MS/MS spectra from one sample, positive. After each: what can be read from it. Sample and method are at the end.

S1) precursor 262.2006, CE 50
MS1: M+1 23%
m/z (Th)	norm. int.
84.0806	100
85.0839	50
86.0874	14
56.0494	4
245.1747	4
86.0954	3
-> Unknown. Retention time: 660 s.

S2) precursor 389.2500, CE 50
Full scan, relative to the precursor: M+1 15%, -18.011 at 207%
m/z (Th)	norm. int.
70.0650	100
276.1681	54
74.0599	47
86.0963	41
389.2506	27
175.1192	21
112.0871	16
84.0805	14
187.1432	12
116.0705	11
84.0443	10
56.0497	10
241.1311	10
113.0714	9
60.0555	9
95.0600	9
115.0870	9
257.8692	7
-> Ion formula C16H33N6O5+; adduct and structure open. Class: Polypeptides. Retention time: 657 s.
Peak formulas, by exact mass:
m/z 389.2506 C16H33N6O5+ precursor
m/z 187.1432 C9H19N2O2+
m/z 175.1192 C6H15N4O2+
m/z 116.0705 C5H10NO2+
m/z 115.0870 C5H11N2O+
m/z 113.0714 C5H9N2O+
m/z 112.0871 C5H10N3+
m/z 95.0600 C5H7N2+
m/z 86.0963 C5H12N+
m/z 84.0805 C5H10N+
m/z 84.0443 C4H6NO+
m/z 74.0599 C3H8NO+
m/z 70.0650 C4H8N+
m/z 56.0497 C3H6N+

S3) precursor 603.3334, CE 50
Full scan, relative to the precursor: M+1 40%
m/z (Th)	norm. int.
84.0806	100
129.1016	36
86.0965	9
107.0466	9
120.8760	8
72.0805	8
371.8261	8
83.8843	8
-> Likely formula C26H46N6O10 ([M+H]+, ion C26H47N6O10+). Retention time: 658 s.
Peak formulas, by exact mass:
m/z 129.1016 C6H13N2O+
m/z 86.0965 C5H12N+
m/z 84.0806 C5H10N+
m/z 72.0805 C4H10N+

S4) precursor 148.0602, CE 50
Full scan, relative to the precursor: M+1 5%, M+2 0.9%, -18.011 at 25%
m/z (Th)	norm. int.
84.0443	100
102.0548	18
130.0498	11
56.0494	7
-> [M+H]+ of glutamic acid (C5H9NO4); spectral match. NC(CCC(=O)O)C(=O)O. (Organic acids and derivatives > Carboxylic acids and derivatives). Retention time: 658 s.
Peak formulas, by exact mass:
m/z 130.0498 C5H8NO3+ (H2O lost)
m/z 102.0548 C4H8NO2+ (CH2O2 lost)
m/z 84.0443 C4H6NO+ (CH2O2 + H2O lost)
m/z 56.0494 C3H6N+ (C2H4O4 lost)

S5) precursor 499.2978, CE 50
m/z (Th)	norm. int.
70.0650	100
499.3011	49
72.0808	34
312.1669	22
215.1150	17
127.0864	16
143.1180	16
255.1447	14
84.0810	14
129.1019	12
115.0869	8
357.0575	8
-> Likely formula C21H38N8O6 ([M+H]+, ion C21H39N8O6+). Class: Polypeptides. Retention time: 658 s.
Peak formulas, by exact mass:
m/z 499.3011 C21H39N8O6+ precursor
m/z 312.1669 C13H22N5O4+
m/z 255.1447 C11H19N4O3+
m/z 143.1180 C7H15N2O+
m/z 129.1019 C6H13N2O+
m/z 127.0864 C6H11N2O+
m/z 115.0869 C5H11N2O+
m/z 84.0810 C5H10N+
m/z 72.0808 C4H10N+
m/z 70.0650 C4H8N+

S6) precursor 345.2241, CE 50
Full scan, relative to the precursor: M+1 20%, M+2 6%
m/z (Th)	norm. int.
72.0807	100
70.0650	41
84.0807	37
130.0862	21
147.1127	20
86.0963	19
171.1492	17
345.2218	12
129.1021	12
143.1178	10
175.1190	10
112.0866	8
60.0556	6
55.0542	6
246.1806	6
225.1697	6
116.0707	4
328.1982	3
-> Likely formula C14H28N6O4 ([M+H]+, ion C14H29N6O4+). Class: Polypeptides. Retention time: 661 s.
Peak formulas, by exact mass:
m/z 345.2218 C14H29N6O4+ precursor
m/z 246.1806 C11H24N3O3+ (C3H5N3O lost)
m/z 175.1190 C6H15N4O2+
m/z 171.1492 C9H19N2O+
m/z 147.1127 C6H15N2O2+
m/z 143.1178 C7H15N2O+
m/z 130.0862 C6H12NO2+
m/z 129.1021 C6H13N2O+
m/z 112.0866 C5H10N3+
m/z 86.0963 C5H12N+
m/z 84.0807 C5H10N+
m/z 72.0807 C4H10N+
m/z 70.0650 C4H8N+
m/z 55.0542 C4H7+

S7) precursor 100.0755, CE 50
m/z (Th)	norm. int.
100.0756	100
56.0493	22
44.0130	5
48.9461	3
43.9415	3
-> Ion formula C5H10NO+; adduct and structure open. Retention time: 659 s.
Peak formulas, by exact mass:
m/z 100.0756 C5H10NO+ precursor
m/z 56.0493 C3H6N+ (C2H4O lost)
m/z 44.0130 CH2NO+ (C4H8 lost)

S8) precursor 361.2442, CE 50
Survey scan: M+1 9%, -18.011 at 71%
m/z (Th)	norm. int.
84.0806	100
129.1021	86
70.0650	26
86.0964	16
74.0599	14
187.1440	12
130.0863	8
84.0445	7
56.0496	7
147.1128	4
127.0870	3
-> Likely formula C16H32N4O5 ([M+H]+, ion C16H33N4O5+). Class: Polypeptides. Retention time: 661 s.
Peak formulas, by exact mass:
m/z 187.1440 C9H19N2O2+
m/z 147.1128 C6H15N2O2+
m/z 130.0863 C6H12NO2+
m/z 129.1021 C6H13N2O+
m/z 86.0964 C5H12N+
m/z 84.0806 C5H10N+
m/z 84.0445 C4H6NO+
m/z 74.0599 C3H8NO+
m/z 70.0650 C4H8N+
m/z 56.0496 C3H6N+
Candidates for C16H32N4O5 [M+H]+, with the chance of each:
Thr-Lys-Leu, CC(C)CC(NC(=O)C(CCCCN)NC(=O)C(N)C(C)O)C(=O)O: 0.27
Thr-Lys-Ile, CCC(C)C(NC(=O)C(CCCCN)NC(=O)C(N)C(C)O)C(=O)O: 0.05
not listed: 0.68

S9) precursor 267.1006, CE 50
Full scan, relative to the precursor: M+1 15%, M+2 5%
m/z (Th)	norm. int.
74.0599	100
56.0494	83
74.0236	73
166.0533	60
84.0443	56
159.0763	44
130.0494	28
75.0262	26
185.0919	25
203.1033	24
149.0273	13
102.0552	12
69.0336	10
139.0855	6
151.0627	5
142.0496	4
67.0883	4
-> Likely formula C9H18N2O5S ([M+H]+, ion C9H19N2O5S+). Class: Carboxylic acids and derivatives. Retention time: 658 s.
Peak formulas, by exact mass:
m/z 203.1033 C8H15N2O4+ (CH4OS lost)
m/z 185.0919 C8H13N2O3+ (CH6O2S lost)
m/z 166.0533 C5H12NO3S+
m/z 159.0763 C6H11N2O3+
m/z 149.0273 C5H9O3S+
m/z 142.0496 C6H8NO3+
m/z 139.0855 C7H11N2O+
m/z 130.0494 C5H8NO3+
m/z 102.0552 C4H8NO2+
m/z 84.0443 C4H6NO+
m/z 74.0599 C3H8NO+
m/z 74.0236 C2H4NO2+
m/z 69.0336 C4H5O+
m/z 56.0494 C3H6N+
Candidates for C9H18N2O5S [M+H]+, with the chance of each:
CC(O)C(N)C(=O)NC(CCS(C)=O)C(=O)O: 0.31
not listed: 0.69

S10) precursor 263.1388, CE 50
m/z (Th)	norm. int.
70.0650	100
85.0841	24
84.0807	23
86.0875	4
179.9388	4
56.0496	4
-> Likely formula C14H18N2O3 ([M+H]+, ion C14H19N2O3+). Retention time: 659 s.
Peak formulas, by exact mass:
m/z 84.0807 C5H10N+
m/z 70.0650 C4H8N+
Candidates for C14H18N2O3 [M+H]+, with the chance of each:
Prolylyphenylalanine, O=C(O)C(Cc1ccccc1)NC(=O)C1CCCN1: 0.16
not listed: 0.84

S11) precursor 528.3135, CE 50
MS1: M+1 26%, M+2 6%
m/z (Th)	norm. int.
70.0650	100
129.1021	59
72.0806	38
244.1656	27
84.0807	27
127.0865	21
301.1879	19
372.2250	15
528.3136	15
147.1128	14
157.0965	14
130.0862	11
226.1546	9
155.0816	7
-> Likely formula C23H41N7O7 ([M+H]+, ion C23H42N7O7+). Class: Polypeptides. Retention time: 661 s.
Peak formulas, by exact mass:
m/z 528.3136 C23H42N7O7+ precursor
m/z 372.2250 C18H32N2O6+•
m/z 244.1656 C11H22N3O3+
m/z 226.1546 C11H20N3O2+
m/z 157.0965 C7H13N2O2+
m/z 155.0816 C7H11N2O2+
m/z 147.1128 C6H15N2O2+
m/z 130.0862 C6H12NO2+
m/z 129.1021 C6H13N2O+
m/z 127.0865 C6H11N2O+
m/z 84.0807 C5H10N+
m/z 72.0806 C4H10N+
m/z 70.0650 C4H8N+

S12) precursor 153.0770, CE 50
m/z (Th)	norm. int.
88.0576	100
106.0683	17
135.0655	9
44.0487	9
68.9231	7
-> Not annotated. Retention time: 660 s.

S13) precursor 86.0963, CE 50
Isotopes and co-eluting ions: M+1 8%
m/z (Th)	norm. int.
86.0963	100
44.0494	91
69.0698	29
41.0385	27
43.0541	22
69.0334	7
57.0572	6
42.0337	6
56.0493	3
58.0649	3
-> Ion formula C5H12N+; adduct and structure open. May be an in-source fragment. Retention time: 660 s.
Peak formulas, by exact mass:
m/z 86.0963 C5H12N+ precursor
m/z 69.0698 C5H9+ (NH3 lost)
m/z 44.0494 C2H6N+ (C3H6 lost)
m/z 43.0541 C3H7+ (C2H5N lost)
m/z 42.0337 C2H4N+ (C3H8 lost)
m/z 41.0385 C3H5+ (C2H7N lost)

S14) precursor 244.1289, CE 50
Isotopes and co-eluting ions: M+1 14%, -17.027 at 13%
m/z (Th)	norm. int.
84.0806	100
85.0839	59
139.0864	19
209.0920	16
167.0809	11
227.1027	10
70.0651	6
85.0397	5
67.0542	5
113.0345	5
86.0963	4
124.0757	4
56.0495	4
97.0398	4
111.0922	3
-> Ion formula C10H18N3O4+; adduct and structure open. Class: Carboxylic acids and derivatives. Retention time: 661 s.
Peak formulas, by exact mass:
m/z 227.1027 C10H15N2O4+ (NH3 lost)
m/z 209.0920 C10H13N2O3+ (H2O + NH3 lost)
m/z 167.0809 C8H11N2O2+ (C2H7NO2 lost)
m/z 139.0864 C7H11N2O+
m/z 124.0757 C7H10NO+
m/z 113.0345 C4H5N2O2+
m/z 86.0963 C5H12N+
m/z 85.0397 C3H5N2O+
m/z 84.0806 C5H10N+
m/z 70.0651 C4H8N+
m/z 67.0542 C5H7+

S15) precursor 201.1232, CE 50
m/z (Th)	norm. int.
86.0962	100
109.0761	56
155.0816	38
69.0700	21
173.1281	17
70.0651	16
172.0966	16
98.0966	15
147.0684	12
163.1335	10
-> Ion formula C9H17N2O3+; adduct and structure open. Class: Carboxylic acids and derivatives. May be an in-source fragment. Retention time: 660 s.
Peak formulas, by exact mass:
m/z 173.1281 C8H17N2O2+ (CO lost)
m/z 172.0966 C8H14NO3+ (CH3N lost)
m/z 155.0816 C7H11N2O2+ (C2H6O lost)
m/z 147.0684 C9H9NO+•
m/z 109.0761 C6H9N2+ (C3H8O3 lost)
m/z 98.0966 C6H12N+
m/z 86.0962 C5H12N+
m/z 70.0651 C4H8N+
m/z 69.0700 C5H9+

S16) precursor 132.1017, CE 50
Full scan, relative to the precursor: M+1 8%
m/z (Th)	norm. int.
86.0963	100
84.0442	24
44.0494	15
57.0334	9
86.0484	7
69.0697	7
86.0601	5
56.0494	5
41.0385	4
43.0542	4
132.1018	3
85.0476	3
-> C6H13NO2, [M+H]+: Leucine or an isomer (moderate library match). CC(C)CC(N)C(=O)O. Class: Organic acids and derivatives / Carboxylic acids and derivatives. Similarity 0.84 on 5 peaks. Retention time: 660 s.
Peak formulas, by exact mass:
m/z 132.1018 C6H14NO2+ precursor
m/z 86.0963 C5H12N+ (CH2O2 lost)
m/z 69.0697 C5H9+ (CH5NO2 lost)
m/z 44.0494 C2H6N+ (C4H8O2 lost)
m/z 43.0542 C3H7+ (C3H7NO2 lost)
m/z 41.0385 C3H5+ (C3H9NO2 lost)

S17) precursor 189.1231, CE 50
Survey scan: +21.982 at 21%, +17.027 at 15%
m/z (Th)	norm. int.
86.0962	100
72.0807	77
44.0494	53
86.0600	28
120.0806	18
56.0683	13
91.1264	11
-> Ion formula C8H17N2O3+; adduct and structure open. Class: Carboxylic acids and derivatives. May be an in-source fragment. Retention time: 661 s.
Peak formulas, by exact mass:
m/z 86.0962 C5H12N+
m/z 86.0600 C4H8NO+
m/z 72.0807 C4H10N+
m/z 44.0494 C2H6N+

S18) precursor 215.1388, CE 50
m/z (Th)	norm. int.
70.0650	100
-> Ion formula C10H19N2O3+; adduct and structure open. Class: Carboxylic acids and derivatives. May be an in-source fragment. Retention time: 657 s.
Peak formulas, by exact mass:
m/z 70.0650 C4H8N+

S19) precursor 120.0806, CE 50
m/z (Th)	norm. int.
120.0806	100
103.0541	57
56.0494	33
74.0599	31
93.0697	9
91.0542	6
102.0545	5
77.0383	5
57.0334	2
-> Ion formula C8H10N+; adduct and structure open. May be an in-source fragment. Retention time: 660 s.
Peak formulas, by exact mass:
m/z 120.0806 C8H10N+ precursor
m/z 103.0541 C8H7+ (NH3 lost)
m/z 93.0697 C7H9+ (HCN lost)
m/z 91.0542 C7H7+ (CH3N lost)
m/z 77.0383 C6H5+ (C2H5N lost)
m/z 56.0494 C3H6N+ (C5H4 lost)

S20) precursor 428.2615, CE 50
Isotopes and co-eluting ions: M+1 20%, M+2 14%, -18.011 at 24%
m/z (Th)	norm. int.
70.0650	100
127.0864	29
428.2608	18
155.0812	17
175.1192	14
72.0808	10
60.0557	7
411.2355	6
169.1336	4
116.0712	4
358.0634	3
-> Likely formula C18H33N7O5 ([M+H]+, ion C18H34N7O5+). Class: Polypeptides. Retention time: 660 s.
Peak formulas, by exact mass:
m/z 428.2608 C18H34N7O5+ precursor
m/z 411.2355 C18H31N6O5+ (NH3 lost)
m/z 175.1192 C6H15N4O2+
m/z 169.1336 C9H17N2O+
m/z 155.0812 C7H11N2O2+
m/z 127.0864 C6H11N2O+
m/z 72.0808 C4H10N+
m/z 70.0650 C4H8N+
Candidates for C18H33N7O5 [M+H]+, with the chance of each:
CC(C)C(N)C(=O)NCC(=O)N1CCCC1C(=O)NC(CCCNC(=N)N)C(=O)O (in silico): 0.11
not listed: 0.89

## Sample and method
Species: Escherichia coli
Instrument: Thermo Orbitrap Exploris 240
Sample metadata: time: 2 h; strain: clinical isolate; dose: 4x MIC; material: culture supernatant
Data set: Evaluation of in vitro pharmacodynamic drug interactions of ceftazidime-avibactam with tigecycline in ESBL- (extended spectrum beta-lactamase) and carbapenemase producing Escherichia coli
